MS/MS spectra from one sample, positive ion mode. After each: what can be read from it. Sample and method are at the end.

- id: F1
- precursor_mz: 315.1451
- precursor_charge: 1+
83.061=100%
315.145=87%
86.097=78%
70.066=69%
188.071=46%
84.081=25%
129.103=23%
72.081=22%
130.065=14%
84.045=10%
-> Ion formula C16H19N4O3+; adduct and structure open. Estimated probability 0.92. Retention time: 94 s.
Possible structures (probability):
  Glutaminyl-tryptophan, NC(=O)CCC(N)C(=O)NC(Cc1c[nH]c2ccccc12)C(=O)O as [M+H-H2O]+: 0.15
  NC1=NC(C(=O)NC(Cc2c[nH]c3ccccc23)C(=O)O)CC1 as [M+H]+ (in silico): 0.11
  something else: 0.74
Peaks:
  70.066: C4H8N+
  72.081: C4H10N+
  83.061: C4H7N2+
  84.045: C4H6NO+
  84.081: C5H10N+
  86.097: C5H12N+
  129.103: C6H13N2O+
  130.065: C9H8N+
  188.071: C11H10NO2+
  315.145: C16H19N4O3+ (precursor)

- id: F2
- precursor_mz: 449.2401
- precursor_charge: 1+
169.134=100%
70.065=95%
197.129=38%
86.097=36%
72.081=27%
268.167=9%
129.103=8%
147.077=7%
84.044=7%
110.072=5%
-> Likely formula C22H32N4O6 ([M+H]+, ion C22H33N4O6+). Estimated probability 0.99. Retention time: 110 s.
Possible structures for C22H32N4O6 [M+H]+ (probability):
  CC(NC(=O)C(NC(=O)C1CCCN1)C(C)C)C(=O)NC(Cc1ccc(O)cc1)C(=O)O (in silico): 0.22
  something else: 0.78
Peaks:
  70.065: C4H8N+
  72.081: C4H10N+
  84.044: C4H6NO+
  86.097: C5H12N+
  110.072: C5H8N3+
  129.103: C6H13N2O+
  147.077: C5H11N2O3+
  169.134: C9H17N2O+
  197.129: C10H17N2O2+
  268.167: C13H22N3O3+

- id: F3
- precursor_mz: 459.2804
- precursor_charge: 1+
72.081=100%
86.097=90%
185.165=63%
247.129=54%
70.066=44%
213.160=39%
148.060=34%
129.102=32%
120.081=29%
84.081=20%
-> Likely formula C21H38N4O7 ([M+H]+, ion C21H39N4O7+). Estimated probability 0.99. Retention time: 119 s.
Peaks:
  70.066: C4H8N+
  72.081: C4H10N+
  84.081: C5H10N+
  86.097: C5H12N+
  120.081: C8H10N+
  129.102: C6H13N2O+
  148.060: C5H10NO4+
  185.165: C10H21N2O+
  213.160: C11H21N2O2+
  247.129: C10H19N2O5+

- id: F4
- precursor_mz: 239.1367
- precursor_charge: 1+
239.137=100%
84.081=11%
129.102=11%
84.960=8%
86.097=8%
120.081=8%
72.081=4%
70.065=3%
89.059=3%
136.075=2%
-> Likely formula C10H20N2O3 ([M+Na]+, ion C10H20N2NaO3+). Class: Carboxylic acids and derivatives. This ion alone may not settle the call. Estimated probability 0.91. Retention time: 122 s.
Peaks:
  70.065: C4H8N+
  72.081: C4H10N+
  84.081: C5H10N+
  86.097: C5H12N+
  89.059: C4H9O2+
  120.081: C8H10N+
  129.102: C6H13N2O+
  136.075: C8H10NO+
  239.137: C10H20N2NaO3+ (precursor)

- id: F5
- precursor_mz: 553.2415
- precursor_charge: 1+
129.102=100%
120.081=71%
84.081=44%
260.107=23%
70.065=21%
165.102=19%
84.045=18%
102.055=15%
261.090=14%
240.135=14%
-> Ion formula C24H37N6O7S+; adduct and structure open. Estimated probability 0.99. Retention time: 129 s.
Peaks:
  70.065: C4H8N+
  84.045: C4H6NO+
  84.081: C5H10N+
  102.055: C4H8NO2+
  120.081: C8H10N+
  129.102: C6H13N2O+
  165.102: C9H13N2O+
  240.135: C11H18N3O3+

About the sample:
Source: Mus musculus
Acquired on: Q Exactive
Study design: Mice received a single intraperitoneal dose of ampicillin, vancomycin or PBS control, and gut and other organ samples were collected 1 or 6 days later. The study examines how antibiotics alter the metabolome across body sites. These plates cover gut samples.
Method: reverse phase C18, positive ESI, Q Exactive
Extract: methanol-water (1:1)
Dataset: ABX 3D Mouse Plates 1-16
Accession: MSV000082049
